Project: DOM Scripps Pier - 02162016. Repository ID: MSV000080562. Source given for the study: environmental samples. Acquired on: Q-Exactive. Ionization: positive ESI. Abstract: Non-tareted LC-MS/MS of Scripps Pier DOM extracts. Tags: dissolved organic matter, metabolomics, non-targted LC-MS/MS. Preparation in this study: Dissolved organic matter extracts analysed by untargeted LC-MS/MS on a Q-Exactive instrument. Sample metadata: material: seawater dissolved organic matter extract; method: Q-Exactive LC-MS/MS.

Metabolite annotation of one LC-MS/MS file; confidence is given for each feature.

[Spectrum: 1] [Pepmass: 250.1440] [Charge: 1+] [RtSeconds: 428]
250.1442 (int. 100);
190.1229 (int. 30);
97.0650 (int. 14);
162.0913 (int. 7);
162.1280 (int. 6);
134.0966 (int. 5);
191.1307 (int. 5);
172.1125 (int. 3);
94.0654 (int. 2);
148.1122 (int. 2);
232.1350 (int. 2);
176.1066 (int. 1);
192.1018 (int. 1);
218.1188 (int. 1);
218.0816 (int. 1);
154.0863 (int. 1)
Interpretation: Ion formula C14H20NO3+; adduct and structure open.
Peak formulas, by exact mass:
  94.0654 = C6H8N+
  97.0650 = C6H9O+
  134.0966 = C9H12N+
  148.1122 = C10H14N+
  162.0913 = C10H12NO+ loss of C4H8O2
  162.1280 = C11H16N+ loss of C3H4O3
  172.1125 = C12H14N+ loss of C2H6O3
  176.1066 = C11H14NO+ loss of C3H6O2
  190.1229 = C12H16NO+ loss of C2H4O2
  191.1307 = C12H17NO+•
  192.1018 = C11H14NO2+ loss of C3H6O
  250.1442 = precursor

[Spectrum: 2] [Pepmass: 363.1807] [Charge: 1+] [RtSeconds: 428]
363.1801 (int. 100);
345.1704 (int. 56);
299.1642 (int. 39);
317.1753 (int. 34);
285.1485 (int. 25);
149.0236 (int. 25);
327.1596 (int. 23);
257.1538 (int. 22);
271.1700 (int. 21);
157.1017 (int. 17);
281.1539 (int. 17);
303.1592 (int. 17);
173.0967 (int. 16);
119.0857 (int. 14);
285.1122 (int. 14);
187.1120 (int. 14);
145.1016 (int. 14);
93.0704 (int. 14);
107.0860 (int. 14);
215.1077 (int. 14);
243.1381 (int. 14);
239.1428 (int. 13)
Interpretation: C20H27O6+; most likely C20H26O6 as [M+H]+. No structure assigned.
Peak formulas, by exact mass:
  93.0704 = C7H9+
  107.0860 = C8H11+
  119.0857 = C9H11+
  145.1016 = C11H13+
  149.0236 = C8H5O3+
  157.1017 = C12H13+
  173.0967 = C12H13O+
  187.1120 = C13H15O+
  215.1077 = C14H15O2+
  239.1428 = C17H19O+
  243.1381 = C16H19O2+
  257.1538 = C17H21O2+
  271.1700 = C18H23O2+ loss of C2H4O4
  281.1539 = C19H21O2+ loss of CH6O4
  285.1122 = C17H17O4+ loss of C3H10O2
  285.1485 = C18H21O3+ loss of C2H6O3
  299.1642 = C19H23O3+ loss of CH2O2 + H2O
  303.1592 = C18H23O4+ loss of C2H4O2
  317.1753 = C19H25O4+ loss of CH2O2
  327.1596 = C20H23O4+ loss of 2 H2O
  345.1704 = C20H25O5+ loss of H2O
  363.1801 = precursor

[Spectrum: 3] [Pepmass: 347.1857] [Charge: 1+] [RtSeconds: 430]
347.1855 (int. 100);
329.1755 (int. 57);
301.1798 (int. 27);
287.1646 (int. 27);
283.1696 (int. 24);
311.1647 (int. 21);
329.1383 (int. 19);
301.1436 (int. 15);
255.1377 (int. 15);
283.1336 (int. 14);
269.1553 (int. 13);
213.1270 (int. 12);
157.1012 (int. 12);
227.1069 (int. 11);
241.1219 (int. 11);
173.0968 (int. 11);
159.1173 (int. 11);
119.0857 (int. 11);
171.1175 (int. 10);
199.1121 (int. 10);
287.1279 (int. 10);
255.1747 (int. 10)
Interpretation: Ion formula C20H27O5+; adduct and structure open.
Peak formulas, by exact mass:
  119.0857 = C9H11+
  157.1012 = C12H13+
  159.1173 = C12H15+
  171.1175 = C13H15+
  173.0968 = C12H13O+
  199.1121 = C14H15O+
  213.1270 = C15H17O+
  227.1069 = C15H15O2+
  241.1219 = C16H17O2+
  255.1377 = C17H19O2+ loss of C3H8O3
  255.1747 = C18H23O+ loss of C2H4O4
  283.1336 = C18H19O3+ loss of C2H8O2
  283.1696 = C19H23O2+ loss of CH2O2 + H2O
  287.1279 = C17H19O4+ loss of C3H8O
  287.1646 = C18H23O3+ loss of C2H4O2
  301.1436 = C18H21O4+ loss of C2H6O
  301.1798 = C19H25O3+ loss of CH2O2
  311.1647 = C20H23O3+ loss of 2 H2O
  329.1755 = C20H25O4+ loss of H2O
  347.1855 = precursor

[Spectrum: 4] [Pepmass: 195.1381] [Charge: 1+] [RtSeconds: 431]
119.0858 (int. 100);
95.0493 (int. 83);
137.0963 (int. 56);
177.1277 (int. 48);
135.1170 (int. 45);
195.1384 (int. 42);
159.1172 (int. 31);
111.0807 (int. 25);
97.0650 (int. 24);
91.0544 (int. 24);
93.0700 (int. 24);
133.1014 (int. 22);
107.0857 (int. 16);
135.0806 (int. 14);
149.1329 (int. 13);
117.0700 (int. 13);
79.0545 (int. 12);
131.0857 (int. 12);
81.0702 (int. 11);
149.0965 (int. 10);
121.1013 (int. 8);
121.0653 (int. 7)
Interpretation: Ion formula C12H19O2+; adduct and structure open.
Peak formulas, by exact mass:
  79.0545 = C6H7+
  81.0702 = C6H9+
  91.0544 = C7H7+
  93.0700 = C7H9+
  95.0493 = C6H7O+
  97.0650 = C6H9O+ loss of C6H10O
  107.0857 = C8H11+ loss of C4H8O2
  111.0807 = C7H11O+ loss of C5H8O
  117.0700 = C9H9+ loss of C3H10O2
  119.0858 = C9H11+ loss of C3H8O2
  121.0653 = C8H9O+ loss of C4H10O
  121.1013 = C9H13+ loss of C3H6O2
  131.0857 = C10H11+ loss of C2H8O2
  133.1014 = C10H13+ loss of C2H6O2
  135.0806 = C9H11O+ loss of C3H8O
  135.1170 = C10H15+ loss of C2H4O2
  137.0963 = C9H13O+ loss of C3H6O
  149.0965 = C10H13O+ loss of C2H6O
  149.1329 = C11H17+ loss of CH2O2
  159.1172 = C12H15+ loss of 2 H2O
  177.1277 = C12H17O+ loss of H2O
  195.1384 = precursor

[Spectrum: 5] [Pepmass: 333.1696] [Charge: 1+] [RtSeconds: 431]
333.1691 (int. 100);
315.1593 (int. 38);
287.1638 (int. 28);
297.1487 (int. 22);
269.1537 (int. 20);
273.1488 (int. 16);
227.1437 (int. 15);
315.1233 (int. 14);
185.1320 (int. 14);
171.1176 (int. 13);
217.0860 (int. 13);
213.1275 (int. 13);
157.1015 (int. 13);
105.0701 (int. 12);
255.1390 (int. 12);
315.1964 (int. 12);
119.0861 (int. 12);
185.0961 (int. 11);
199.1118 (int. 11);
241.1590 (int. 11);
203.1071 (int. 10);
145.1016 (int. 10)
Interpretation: Ion formula C19H25O5+; adduct and structure open.
Peak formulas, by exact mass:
  105.0701 = C8H9+
  119.0861 = C9H11+
  145.1016 = C11H13+
  157.1015 = C12H13+
  171.1176 = C13H15+
  185.0961 = C13H13O+
  185.1320 = C14H17+
  199.1118 = C14H15O+
  203.1071 = C13H15O2+
  213.1275 = C15H17O+
  217.0860 = C13H13O3+
  227.1437 = C16H19O+
  241.1590 = C17H21O+ loss of C2H4O4
  255.1390 = C17H19O2+ loss of C2H6O3
  269.1537 = C18H21O2+ loss of CH2O2 + H2O
  273.1488 = C17H21O3+ loss of C2H4O2
  287.1638 = C18H23O3+ loss of CH2O2
  297.1487 = C19H21O3+ loss of 2 H2O
  315.1593 = C19H23O4+ loss of H2O
  333.1691 = precursor

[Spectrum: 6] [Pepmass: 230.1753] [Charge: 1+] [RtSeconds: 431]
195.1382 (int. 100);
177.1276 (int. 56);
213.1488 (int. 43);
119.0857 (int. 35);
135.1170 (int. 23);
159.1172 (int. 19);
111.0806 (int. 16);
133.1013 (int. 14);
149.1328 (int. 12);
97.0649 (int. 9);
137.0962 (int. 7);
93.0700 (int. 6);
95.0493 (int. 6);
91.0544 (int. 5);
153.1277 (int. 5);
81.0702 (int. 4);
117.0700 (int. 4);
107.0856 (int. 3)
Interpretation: C12H24NO3+; most likely C12H20O3 as [M+NH4]+. No structure assigned.
Peak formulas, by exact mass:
  81.0702 = C6H9+
  91.0544 = C7H7+
  93.0700 = C7H9+
  95.0493 = C6H7O+
  97.0649 = C6H9O+
  111.0806 = C7H11O+
  119.0857 = C9H11+
  133.1013 = C10H13+ loss of C2H11NO3
  135.1170 = C10H15+ loss of C2H9NO3
  137.0962 = C9H13O+ loss of C3H11NO2
  149.1328 = C11H17+ loss of CH7NO3
  153.1277 = C10H17O+ loss of C2H7NO2
  159.1172 = C12H15+ loss of H9NO3
  177.1276 = C12H17O+ loss of 2 H2O + NH3
  195.1382 = C12H19O2+ loss of H2O + NH3
  213.1488 = C12H21O3+ loss of NH3

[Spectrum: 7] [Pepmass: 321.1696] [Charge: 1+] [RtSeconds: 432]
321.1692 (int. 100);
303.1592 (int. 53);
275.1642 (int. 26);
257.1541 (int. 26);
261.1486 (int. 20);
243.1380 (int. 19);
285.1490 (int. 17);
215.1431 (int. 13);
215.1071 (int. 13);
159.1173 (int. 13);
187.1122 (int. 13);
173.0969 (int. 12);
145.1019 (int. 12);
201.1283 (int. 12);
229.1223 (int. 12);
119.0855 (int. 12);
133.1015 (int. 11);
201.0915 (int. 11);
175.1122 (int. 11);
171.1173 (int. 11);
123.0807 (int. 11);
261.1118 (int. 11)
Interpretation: C18H25O5+; most likely C18H24O5 as [M+H]+. No structure assigned.
Peak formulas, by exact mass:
  119.0855 = C9H11+
  123.0807 = C8H11O+
  133.1015 = C10H13+
  145.1019 = C11H13+
  159.1173 = C12H15+
  171.1173 = C13H15+
  173.0969 = C12H13O+
  175.1122 = C12H15O+
  187.1122 = C13H15O+
  201.0915 = C13H13O2+
  201.1283 = C14H17O+
  215.1071 = C14H15O2+
  215.1431 = C15H19O+
  229.1223 = C15H17O2+ loss of C3H8O3
  243.1380 = C16H19O2+ loss of C2H6O3
  257.1541 = C17H21O2+ loss of CH2O2 + H2O
  261.1118 = C15H17O4+ loss of C3H8O
  261.1486 = C16H21O3+ loss of C2H4O2
  275.1642 = C17H23O3+ loss of CH2O2
  285.1490 = C18H21O3+ loss of 2 H2O
  303.1592 = C18H23O4+ loss of H2O
  321.1692 = precursor

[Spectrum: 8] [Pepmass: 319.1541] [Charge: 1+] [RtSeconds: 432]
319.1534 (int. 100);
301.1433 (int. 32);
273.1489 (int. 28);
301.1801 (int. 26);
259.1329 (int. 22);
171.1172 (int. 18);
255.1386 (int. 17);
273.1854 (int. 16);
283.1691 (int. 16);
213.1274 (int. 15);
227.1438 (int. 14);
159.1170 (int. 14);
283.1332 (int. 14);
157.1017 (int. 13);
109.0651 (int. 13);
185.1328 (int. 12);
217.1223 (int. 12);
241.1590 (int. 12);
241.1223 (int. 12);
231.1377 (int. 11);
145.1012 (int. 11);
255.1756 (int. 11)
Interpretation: Ion formula C18H23O5+; adduct and structure open.
Peak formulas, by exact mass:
  109.0651 = C7H9O+
  145.1012 = C11H13+
  157.1017 = C12H13+
  159.1170 = C12H15+
  171.1172 = C13H15+
  185.1328 = C14H17+
  213.1274 = C15H17O+
  217.1223 = C14H17O2+
  227.1438 = C16H19O+ loss of C2H4O4
  231.1377 = C15H19O2+ loss of C3H4O3
  241.1223 = C16H17O2+ loss of C2H6O3
  241.1590 = C17H21O+ loss of CH2O4
  255.1386 = C17H19O2+ loss of CH2O2 + H2O
  259.1329 = C16H19O3+ loss of C2H4O2
  273.1489 = C17H21O3+ loss of CH2O2
  283.1332 = C18H19O3+ loss of 2 H2O
  301.1433 = C18H21O4+ loss of H2O
  319.1534 = precursor

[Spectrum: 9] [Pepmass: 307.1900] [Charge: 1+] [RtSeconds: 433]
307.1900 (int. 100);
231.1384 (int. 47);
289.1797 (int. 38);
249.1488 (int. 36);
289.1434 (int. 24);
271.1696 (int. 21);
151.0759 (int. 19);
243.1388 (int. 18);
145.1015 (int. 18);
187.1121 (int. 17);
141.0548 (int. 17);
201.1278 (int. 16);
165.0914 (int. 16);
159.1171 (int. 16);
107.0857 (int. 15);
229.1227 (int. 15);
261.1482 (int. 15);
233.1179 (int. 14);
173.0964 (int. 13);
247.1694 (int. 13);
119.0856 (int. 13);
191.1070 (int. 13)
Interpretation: Ion formula C18H27O4+; adduct and structure open.
Peak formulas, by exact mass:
  107.0857 = C8H11+
  119.0856 = C9H11+
  141.0548 = C7H9O3+
  145.1015 = C11H13+
  151.0759 = C9H11O2+
  159.1171 = C12H15+
  165.0914 = C10H13O2+
  173.0964 = C12H13O+
  187.1121 = C13H15O+
  191.1070 = C12H15O2+
  201.1278 = C14H17O+
  229.1227 = C15H17O2+ loss of C3H10O2
  231.1384 = C15H19O2+ loss of C3H8O2
  233.1179 = C14H17O3+ loss of C4H10O
  243.1388 = C16H19O2+ loss of C2H8O2
  247.1694 = C16H23O2+ loss of C2H4O2
  249.1488 = C15H21O3+ loss of C3H6O
  261.1482 = C16H21O3+ loss of C2H6O
  271.1696 = C18H23O2+ loss of 2 H2O
  289.1797 = C18H25O3+ loss of H2O
  307.1900 = precursor

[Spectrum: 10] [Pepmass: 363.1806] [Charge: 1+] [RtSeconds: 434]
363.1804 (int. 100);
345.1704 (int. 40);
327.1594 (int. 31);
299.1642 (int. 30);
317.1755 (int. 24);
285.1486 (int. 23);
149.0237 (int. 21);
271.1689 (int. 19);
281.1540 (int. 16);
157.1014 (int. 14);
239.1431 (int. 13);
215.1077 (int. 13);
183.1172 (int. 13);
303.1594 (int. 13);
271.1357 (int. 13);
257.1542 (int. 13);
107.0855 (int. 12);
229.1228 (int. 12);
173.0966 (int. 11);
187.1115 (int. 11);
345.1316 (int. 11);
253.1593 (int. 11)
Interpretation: Ion formula C20H27O6+; adduct and structure open.
Peak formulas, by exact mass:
  107.0855 = C8H11+
  149.0237 = C8H5O3+
  157.1014 = C12H13+
  173.0966 = C12H13O+
  183.1172 = C14H15+
  187.1115 = C13H15O+
  215.1077 = C14H15O2+
  229.1228 = C15H17O2+
  239.1431 = C17H19O+
  253.1593 = C18H21O+
  257.1542 = C17H21O2+
  271.1689 = C18H23O2+ loss of C2H4O4
  281.1540 = C19H21O2+ loss of CH6O4
  285.1486 = C18H21O3+ loss of C2H6O3
  299.1642 = C19H23O3+ loss of CH2O2 + H2O
  303.1594 = C18H23O4+ loss of C2H4O2
  317.1755 = C19H25O4+ loss of CH2O2
  327.1594 = C20H23O4+ loss of 2 H2O
  345.1704 = C20H25O5+ loss of H2O
  363.1804 = precursor

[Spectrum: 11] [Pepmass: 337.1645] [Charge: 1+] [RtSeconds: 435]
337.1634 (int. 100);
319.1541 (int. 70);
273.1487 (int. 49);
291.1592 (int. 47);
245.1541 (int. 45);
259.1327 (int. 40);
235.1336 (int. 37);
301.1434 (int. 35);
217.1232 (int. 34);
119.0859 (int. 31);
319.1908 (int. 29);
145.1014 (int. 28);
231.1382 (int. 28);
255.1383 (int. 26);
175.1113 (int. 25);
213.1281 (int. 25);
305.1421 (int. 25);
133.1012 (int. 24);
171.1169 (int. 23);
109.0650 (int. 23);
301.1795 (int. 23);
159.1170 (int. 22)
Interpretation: Ion formula C18H25O6+; adduct and structure open.
Peak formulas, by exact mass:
  109.0650 = C7H9O+
  119.0859 = C9H11+
  133.1012 = C10H13+
  145.1014 = C11H13+
  159.1170 = C12H15+
  171.1169 = C13H15+
  175.1113 = C12H15O+
  213.1281 = C15H17O+
  217.1232 = C14H17O2+
  231.1382 = C15H19O2+
  235.1336 = C14H19O3+
  245.1541 = C16H21O2+ loss of C2H4O4
  255.1383 = C17H19O2+ loss of CH6O4
  259.1327 = C16H19O3+ loss of C2H6O3
  273.1487 = C17H21O3+ loss of CH2O2 + H2O
  291.1592 = C17H23O4+ loss of CH2O2
  301.1434 = C18H21O4+ loss of 2 H2O
  319.1541 = C18H23O5+ loss of H2O
  337.1634 = precursor

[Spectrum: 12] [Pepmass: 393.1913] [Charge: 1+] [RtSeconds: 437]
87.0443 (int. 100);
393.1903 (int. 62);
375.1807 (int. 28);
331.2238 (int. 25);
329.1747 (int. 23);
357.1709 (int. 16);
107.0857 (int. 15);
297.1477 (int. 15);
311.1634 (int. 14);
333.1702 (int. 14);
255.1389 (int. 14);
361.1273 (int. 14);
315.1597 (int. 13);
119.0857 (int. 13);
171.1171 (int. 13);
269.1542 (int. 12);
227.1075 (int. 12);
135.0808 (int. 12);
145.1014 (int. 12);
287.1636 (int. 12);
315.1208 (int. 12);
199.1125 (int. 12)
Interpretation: C21H29O7+; most likely C21H28O7 as [M+H]+. No structure assigned.
Peak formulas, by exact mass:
  87.0443 = C4H7O2+
  107.0857 = C8H11+
  119.0857 = C9H11+
  135.0808 = C9H11O+
  145.1014 = C11H13+
  171.1171 = C13H15+
  199.1125 = C14H15O+
  227.1075 = C15H15O2+
  255.1389 = C17H19O2+
  269.1542 = C18H21O2+
  287.1636 = C18H23O3+
  315.1597 = C19H23O4+ loss of C2H6O3
  329.1747 = C20H25O4+ loss of CH2O2 + H2O
  333.1702 = C19H25O5+ loss of C2H4O2
  357.1709 = C21H25O5+ loss of 2 H2O
  375.1807 = C21H27O6+ loss of H2O
  393.1903 = precursor

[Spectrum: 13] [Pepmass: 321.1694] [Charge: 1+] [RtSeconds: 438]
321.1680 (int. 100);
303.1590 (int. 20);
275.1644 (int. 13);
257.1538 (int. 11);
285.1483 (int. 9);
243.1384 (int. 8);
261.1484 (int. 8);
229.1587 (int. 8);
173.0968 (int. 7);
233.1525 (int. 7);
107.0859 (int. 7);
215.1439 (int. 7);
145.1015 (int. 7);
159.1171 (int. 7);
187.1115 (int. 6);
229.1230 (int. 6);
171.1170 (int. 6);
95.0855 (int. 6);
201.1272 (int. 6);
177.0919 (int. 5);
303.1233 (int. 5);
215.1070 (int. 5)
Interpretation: No annotation.

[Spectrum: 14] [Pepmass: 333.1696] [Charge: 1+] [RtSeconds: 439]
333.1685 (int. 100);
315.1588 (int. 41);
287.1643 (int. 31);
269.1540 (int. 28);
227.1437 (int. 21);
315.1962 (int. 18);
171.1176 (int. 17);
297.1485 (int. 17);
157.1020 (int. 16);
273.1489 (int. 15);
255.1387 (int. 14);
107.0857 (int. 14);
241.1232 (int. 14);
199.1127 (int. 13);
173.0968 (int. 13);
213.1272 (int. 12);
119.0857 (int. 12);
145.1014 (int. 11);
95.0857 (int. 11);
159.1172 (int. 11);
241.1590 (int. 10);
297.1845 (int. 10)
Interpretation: Ion formula C19H25O5+; adduct and structure open.
Peak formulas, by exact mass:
  95.0857 = C7H11+
  107.0857 = C8H11+
  119.0857 = C9H11+
  145.1014 = C11H13+
  157.1020 = C12H13+
  159.1172 = C12H15+
  171.1176 = C13H15+
  173.0968 = C12H13O+
  199.1127 = C14H15O+
  213.1272 = C15H17O+
  227.1437 = C16H19O+
  241.1232 = C16H17O2+ loss of C3H8O3
  241.1590 = C17H21O+ loss of C2H4O4
  255.1387 = C17H19O2+ loss of C2H6O3
  269.1540 = C18H21O2+ loss of CH2O2 + H2O
  273.1489 = C17H21O3+ loss of C2H4O2
  287.1643 = C18H23O3+ loss of CH2O2
  297.1485 = C19H21O3+ loss of 2 H2O
  315.1588 = C19H23O4+ loss of H2O
  333.1685 = precursor

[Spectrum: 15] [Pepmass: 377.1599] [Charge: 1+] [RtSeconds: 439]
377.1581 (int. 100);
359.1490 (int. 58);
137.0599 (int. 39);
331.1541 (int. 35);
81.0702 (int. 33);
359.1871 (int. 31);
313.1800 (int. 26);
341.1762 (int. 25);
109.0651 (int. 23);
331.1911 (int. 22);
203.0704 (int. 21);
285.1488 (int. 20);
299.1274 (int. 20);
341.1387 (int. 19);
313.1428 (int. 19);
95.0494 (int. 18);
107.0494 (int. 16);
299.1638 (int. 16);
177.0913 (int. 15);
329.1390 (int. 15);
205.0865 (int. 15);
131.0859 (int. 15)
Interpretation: Ion formula C20H25O7+; adduct and structure open.
Peak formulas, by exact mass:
  81.0702 = C6H9+
  95.0494 = C6H7O+
  107.0494 = C7H7O+
  109.0651 = C7H9O+
  131.0859 = C10H11+
  137.0599 = C8H9O2+
  177.0913 = C11H13O2+
  203.0704 = C12H11O3+
  205.0865 = C12H13O3+
  285.1488 = C18H21O3+ loss of C2H4O4
  299.1274 = C18H19O4+ loss of C2H6O3
  299.1638 = C19H23O3+ loss of CH2O4
  313.1428 = C19H21O4+ loss of CH2O2 + H2O
  329.1390 = C19H21O5+ loss of CH4O2
  331.1541 = C19H23O5+ loss of CH2O2
  341.1387 = C20H21O5+ loss of 2 H2O
  359.1490 = C20H23O6+ loss of H2O
  377.1581 = precursor

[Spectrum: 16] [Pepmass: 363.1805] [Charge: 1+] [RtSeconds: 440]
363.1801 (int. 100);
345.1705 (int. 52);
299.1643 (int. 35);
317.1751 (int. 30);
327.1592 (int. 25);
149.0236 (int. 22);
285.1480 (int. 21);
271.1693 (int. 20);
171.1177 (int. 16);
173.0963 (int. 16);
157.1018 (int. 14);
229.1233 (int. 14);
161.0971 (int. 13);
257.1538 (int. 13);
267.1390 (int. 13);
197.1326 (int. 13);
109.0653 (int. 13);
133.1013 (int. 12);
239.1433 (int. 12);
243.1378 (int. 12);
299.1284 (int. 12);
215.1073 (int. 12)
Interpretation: Ion formula C20H27O6+; adduct and structure open.
Peak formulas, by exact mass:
  109.0653 = C7H9O+
  133.1013 = C10H13+
  149.0236 = C8H5O3+
  157.1018 = C12H13+
  161.0971 = C11H13O+
  171.1177 = C13H15+
  173.0963 = C12H13O+
  197.1326 = C15H17+
  215.1073 = C14H15O2+
  229.1233 = C15H17O2+
  239.1433 = C17H19O+
  243.1378 = C16H19O2+
  257.1538 = C17H21O2+
  267.1390 = C18H19O2+ loss of C2H8O4
  271.1693 = C18H23O2+ loss of C2H4O4
  285.1480 = C18H21O3+ loss of C2H6O3
  299.1284 = C18H19O4+ loss of C2H8O2
  299.1643 = C19H23O3+ loss of CH2O2 + H2O
  317.1751 = C19H25O4+ loss of CH2O2
  327.1592 = C20H23O4+ loss of 2 H2O
  345.1705 = C20H25O5+ loss of H2O
  363.1801 = precursor

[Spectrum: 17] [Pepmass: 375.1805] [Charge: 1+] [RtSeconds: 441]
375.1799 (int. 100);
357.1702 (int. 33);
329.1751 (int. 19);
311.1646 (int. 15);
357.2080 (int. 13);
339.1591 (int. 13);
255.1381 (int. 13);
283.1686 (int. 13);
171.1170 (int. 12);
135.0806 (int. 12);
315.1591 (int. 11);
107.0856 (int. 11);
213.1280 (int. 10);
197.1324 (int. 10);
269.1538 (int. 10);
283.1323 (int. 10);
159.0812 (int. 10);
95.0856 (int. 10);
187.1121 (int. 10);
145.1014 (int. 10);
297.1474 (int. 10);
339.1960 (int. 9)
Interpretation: Ion formula C21H27O6+; adduct and structure open.
Peak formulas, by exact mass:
  95.0856 = C7H11+
  107.0856 = C8H11+
  135.0806 = C9H11O+
  145.1014 = C11H13+
  159.0812 = C11H11O+
  171.1170 = C13H15+
  187.1121 = C13H15O+
  197.1324 = C15H17+
  213.1280 = C15H17O+
  255.1381 = C17H19O2+
  269.1538 = C18H21O2+
  283.1323 = C18H19O3+ loss of C3H8O3
  311.1646 = C20H23O3+ loss of CH2O2 + H2O
  315.1591 = C19H23O4+ loss of C2H4O2
  329.1751 = C20H25O4+ loss of CH2O2
  339.1591 = C21H23O4+ loss of 2 H2O
  357.1702 = C21H25O5+ loss of H2O
  375.1799 = precursor

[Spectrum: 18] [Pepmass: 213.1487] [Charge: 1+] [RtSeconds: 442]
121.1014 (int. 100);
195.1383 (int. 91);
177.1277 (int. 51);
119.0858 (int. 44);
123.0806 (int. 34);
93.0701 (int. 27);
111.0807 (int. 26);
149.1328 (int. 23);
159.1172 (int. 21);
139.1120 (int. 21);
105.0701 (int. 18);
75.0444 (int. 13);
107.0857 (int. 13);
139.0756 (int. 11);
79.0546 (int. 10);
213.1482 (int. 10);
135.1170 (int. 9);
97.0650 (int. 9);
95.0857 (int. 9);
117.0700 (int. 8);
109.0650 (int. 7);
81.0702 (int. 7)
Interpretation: Ion formula C12H21O3+; adduct and structure open.
Peak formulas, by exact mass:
  75.0444 = C3H7O2+
  79.0546 = C6H7+
  81.0702 = C6H9+
  93.0701 = C7H9+
  95.0857 = C7H11+
  97.0650 = C6H9O+
  105.0701 = C8H9+
  107.0857 = C8H11+
  109.0650 = C7H9O+
  111.0807 = C7H11O+
  117.0700 = C9H9+ loss of C3H12O3
  119.0858 = C9H11+ loss of C3H10O3
  121.1014 = C9H13+ loss of C3H8O3
  123.0806 = C8H11O+ loss of C4H10O2
  135.1170 = C10H15+ loss of C2H6O3
  139.0756 = C8H11O2+ loss of C4H10O
  139.1120 = C9H15O+ loss of C3H6O2
  149.1328 = C11H17+ loss of CH2O2 + H2O
  159.1172 = C12H15+ loss of 3 H2O
  177.1277 = C12H17O+ loss of 2 H2O
  195.1383 = C12H19O2+ loss of H2O
  213.1482 = precursor

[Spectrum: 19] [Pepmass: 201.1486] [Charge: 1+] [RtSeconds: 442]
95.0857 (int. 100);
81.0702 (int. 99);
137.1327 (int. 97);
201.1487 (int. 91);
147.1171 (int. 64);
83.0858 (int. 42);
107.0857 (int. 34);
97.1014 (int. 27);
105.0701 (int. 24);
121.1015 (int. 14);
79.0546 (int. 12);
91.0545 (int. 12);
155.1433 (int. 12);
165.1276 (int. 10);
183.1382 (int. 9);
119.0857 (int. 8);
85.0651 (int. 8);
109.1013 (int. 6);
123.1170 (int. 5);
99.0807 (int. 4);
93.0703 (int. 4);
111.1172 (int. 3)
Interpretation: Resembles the [M+H-H2O]+ spectrum of Brassylic acid (O=C(O)CCCCCCCCCCCC(=O)O, m/z 227.1642); the precursor differs by -C2H2. That gives C11H21O3+. Treat the relationship as a lead only.
Peak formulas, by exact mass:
  79.0546 = C6H7+
  81.0702 = C6H9+
  83.0858 = C6H11+
  85.0651 = C5H9O+
  91.0545 = C7H7+
  93.0703 = C7H9+
  95.0857 = C7H11+
  97.1014 = C7H13+
  99.0807 = C6H11O+
  105.0701 = C8H9+ loss of C3H12O3
  107.0857 = C8H11+ loss of C3H10O3
  109.1013 = C8H13+ loss of C3H8O3
  111.1172 = C8H15+ loss of C3H6O3
  119.0857 = C9H11+ loss of C2H10O3
  121.1015 = C9H13+ loss of C2H8O3
  123.1170 = C9H15+ loss of C2H6O3
  137.1327 = C10H17+ loss of CH2O2 + H2O
  147.1171 = C11H15+ loss of 3 H2O
  155.1433 = C10H19O+ loss of CH2O2
  165.1276 = C11H17O+ loss of 2 H2O
  183.1382 = C11H19O2+ loss of H2O
  201.1487 = precursor

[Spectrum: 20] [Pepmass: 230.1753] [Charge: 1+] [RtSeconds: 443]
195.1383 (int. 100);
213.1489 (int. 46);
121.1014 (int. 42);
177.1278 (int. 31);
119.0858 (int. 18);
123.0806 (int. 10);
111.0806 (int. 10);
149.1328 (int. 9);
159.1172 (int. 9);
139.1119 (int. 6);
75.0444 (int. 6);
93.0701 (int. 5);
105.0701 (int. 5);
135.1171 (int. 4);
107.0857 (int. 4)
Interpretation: C12H24NO3+; most likely C12H20O3 as [M+NH4]+. No structure assigned.
Peak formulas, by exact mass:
  75.0444 = C3H7O2+
  93.0701 = C7H9+
  105.0701 = C8H9+
  111.0806 = C7H11O+
  119.0858 = C9H11+
  121.1014 = C9H13+
  123.0806 = C8H11O+
  139.1119 = C9H15O+ loss of C3H9NO2
  149.1328 = C11H17+ loss of CH7NO3
  159.1172 = C12H15+ loss of H9NO3
  177.1278 = C12H17O+ loss of 2 H2O + NH3
  195.1383 = C12H19O2+ loss of H2O + NH3
  213.1489 = C12H21O3+ loss of NH3

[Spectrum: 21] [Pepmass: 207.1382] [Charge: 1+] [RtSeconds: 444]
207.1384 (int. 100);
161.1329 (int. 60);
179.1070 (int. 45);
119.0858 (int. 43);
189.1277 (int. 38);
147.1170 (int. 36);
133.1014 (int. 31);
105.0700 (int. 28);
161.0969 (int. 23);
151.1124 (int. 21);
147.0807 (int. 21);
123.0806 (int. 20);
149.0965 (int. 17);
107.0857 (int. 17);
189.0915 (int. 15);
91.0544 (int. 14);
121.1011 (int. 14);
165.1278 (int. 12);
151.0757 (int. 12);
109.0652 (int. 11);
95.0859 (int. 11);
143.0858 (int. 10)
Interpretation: Ion formula C13H19O2+; adduct and structure open.
Peak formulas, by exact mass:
  91.0544 = C7H7+
  95.0859 = C7H11+
  105.0700 = C8H9+
  107.0857 = C8H11+
  109.0652 = C7H9O+ loss of C6H10O
  119.0858 = C9H11+ loss of C4H8O2
  121.1011 = C9H13+ loss of C4H6O2
  123.0806 = C8H11O+ loss of C5H8O
  133.1014 = C10H13+ loss of C3H6O2
  143.0858 = C11H11+ loss of C2H8O2
  147.0807 = C10H11O+ loss of C3H8O
  147.1170 = C11H15+ loss of C2H4O2
  149.0965 = C10H13O+ loss of C3H6O
  151.0757 = C9H11O2+ loss of C4H8
  151.1124 = C10H15O+ loss of C3H4O
  161.0969 = C11H13O+ loss of C2H6O
  161.1329 = C12H17+ loss of CH2O2
  165.1278 = C11H17O+ loss of C2H2O
  179.1070 = C11H15O2+ loss of C2H4
  189.1277 = C13H17O+ loss of H2O
  207.1384 = precursor

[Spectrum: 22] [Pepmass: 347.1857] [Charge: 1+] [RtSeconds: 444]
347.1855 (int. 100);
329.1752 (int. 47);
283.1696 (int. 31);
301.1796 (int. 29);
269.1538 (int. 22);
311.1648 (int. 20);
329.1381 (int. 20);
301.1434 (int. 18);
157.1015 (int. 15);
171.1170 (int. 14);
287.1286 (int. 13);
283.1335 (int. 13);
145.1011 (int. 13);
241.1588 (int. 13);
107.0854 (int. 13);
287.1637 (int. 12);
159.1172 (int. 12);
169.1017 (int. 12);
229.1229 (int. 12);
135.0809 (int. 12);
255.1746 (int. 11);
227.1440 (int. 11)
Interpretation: Ion formula C20H27O5+; adduct and structure open.
Peak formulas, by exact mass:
  107.0854 = C8H11+
  135.0809 = C9H11O+
  145.1011 = C11H13+
  157.1015 = C12H13+
  159.1172 = C12H15+
  169.1017 = C13H13+
  171.1170 = C13H15+
  227.1440 = C16H19O+
  229.1229 = C15H17O2+
  241.1588 = C17H21O+
  255.1746 = C18H23O+ loss of C2H4O4
  269.1538 = C18H21O2+ loss of C2H6O3
  283.1335 = C18H19O3+ loss of C2H8O2
  283.1696 = C19H23O2+ loss of CH2O2 + H2O
  287.1286 = C17H19O4+ loss of C3H8O
  287.1637 = C18H23O3+ loss of C2H4O2
  301.1434 = C18H21O4+ loss of C2H6O
  301.1796 = C19H25O3+ loss of CH2O2
  311.1648 = C20H23O3+ loss of 2 H2O
  329.1752 = C20H25O4+ loss of H2O
  347.1855 = precursor

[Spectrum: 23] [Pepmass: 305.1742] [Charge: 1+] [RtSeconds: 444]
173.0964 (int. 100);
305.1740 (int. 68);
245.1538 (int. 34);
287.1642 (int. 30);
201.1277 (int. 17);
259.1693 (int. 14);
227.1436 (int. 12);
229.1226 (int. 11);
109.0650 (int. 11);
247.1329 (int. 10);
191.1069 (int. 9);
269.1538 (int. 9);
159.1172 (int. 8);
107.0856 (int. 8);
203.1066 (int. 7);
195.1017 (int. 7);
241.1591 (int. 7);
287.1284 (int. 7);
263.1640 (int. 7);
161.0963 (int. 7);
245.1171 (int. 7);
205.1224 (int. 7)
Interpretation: Ion formula C18H25O4+; adduct and structure open.
Peak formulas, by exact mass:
  107.0856 = C8H11+
  109.0650 = C7H9O+
  159.1172 = C12H15+
  161.0963 = C11H13O+
  173.0964 = C12H13O+
  191.1069 = C12H15O2+
  195.1017 = C11H15O3+
  201.1277 = C14H17O+
  203.1066 = C13H15O2+
  205.1224 = C13H17O2+
  227.1436 = C16H19O+ loss of C2H6O3
  229.1226 = C15H17O2+ loss of C3H8O2
  241.1591 = C17H21O+ loss of CH2O2 + H2O
  245.1171 = C15H17O3+ loss of C3H8O
  245.1538 = C16H21O2+ loss of C2H4O2
  247.1329 = C15H19O3+ loss of C3H6O
  259.1693 = C17H23O2+ loss of CH2O2
  263.1640 = C16H23O3+ loss of C2H2O
  269.1538 = C18H21O2+ loss of 2 H2O
  287.1642 = C18H23O3+ loss of H2O
  305.1740 = precursor

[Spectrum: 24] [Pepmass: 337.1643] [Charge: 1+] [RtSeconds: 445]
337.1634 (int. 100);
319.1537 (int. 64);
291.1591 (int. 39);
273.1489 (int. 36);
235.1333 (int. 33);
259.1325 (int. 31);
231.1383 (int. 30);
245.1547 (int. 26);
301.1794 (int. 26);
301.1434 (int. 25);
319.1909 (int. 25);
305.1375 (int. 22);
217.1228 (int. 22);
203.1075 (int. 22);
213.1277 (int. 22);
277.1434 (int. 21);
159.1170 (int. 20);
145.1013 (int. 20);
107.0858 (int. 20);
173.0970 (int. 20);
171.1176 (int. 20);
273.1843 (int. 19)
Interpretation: C18H25O6+; most likely C18H24O6 as [M+H]+. No structure assigned.
Peak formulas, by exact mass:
  107.0858 = C8H11+
  145.1013 = C11H13+
  159.1170 = C12H15+
  171.1176 = C13H15+
  173.0970 = C12H13O+
  203.1075 = C13H15O2+
  213.1277 = C15H17O+
  217.1228 = C14H17O2+
  231.1383 = C15H19O2+
  235.1333 = C14H19O3+
  245.1547 = C16H21O2+ loss of C2H4O4
  259.1325 = C16H19O3+ loss of C2H6O3
  273.1489 = C17H21O3+ loss of CH2O2 + H2O
  277.1434 = C16H21O4+ loss of C2H4O2
  291.1591 = C17H23O4+ loss of CH2O2
  301.1434 = C18H21O4+ loss of 2 H2O
  319.1537 = C18H23O5+ loss of H2O
  337.1634 = precursor

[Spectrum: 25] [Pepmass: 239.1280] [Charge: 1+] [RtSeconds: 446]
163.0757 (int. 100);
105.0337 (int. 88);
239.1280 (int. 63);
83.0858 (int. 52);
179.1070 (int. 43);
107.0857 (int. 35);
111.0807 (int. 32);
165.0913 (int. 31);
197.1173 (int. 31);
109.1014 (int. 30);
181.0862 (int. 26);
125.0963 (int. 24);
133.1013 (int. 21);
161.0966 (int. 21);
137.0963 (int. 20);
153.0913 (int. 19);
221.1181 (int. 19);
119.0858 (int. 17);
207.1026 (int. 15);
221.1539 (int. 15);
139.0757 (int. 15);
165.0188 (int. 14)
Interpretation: C13H19O4+; most likely C13H18O4 as [M+H]+. No structure assigned.
Peak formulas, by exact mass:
  83.0858 = C6H11+
  105.0337 = C7H5O+
  107.0857 = C8H11+
  109.1014 = C8H13+
  111.0807 = C7H11O+
  119.0858 = C9H11+
  125.0963 = C8H13O+
  133.1013 = C10H13+
  137.0963 = C9H13O+
  139.0757 = C8H11O2+
  153.0913 = C9H13O2+ loss of C4H6O2
  161.0966 = C11H13O+ loss of C2H6O3
  163.0757 = C10H11O2+ loss of C3H8O2
  165.0913 = C10H13O2+ loss of C3H6O2
  179.1070 = C11H15O2+ loss of C2H4O2
  181.0862 = C10H13O3+ loss of C3H6O
  197.1173 = C11H17O3+ loss of C2H2O
  207.1026 = C12H15O3+ loss of CH4O
  221.1181 = C13H17O3+ loss of H2O
  239.1280 = precursor
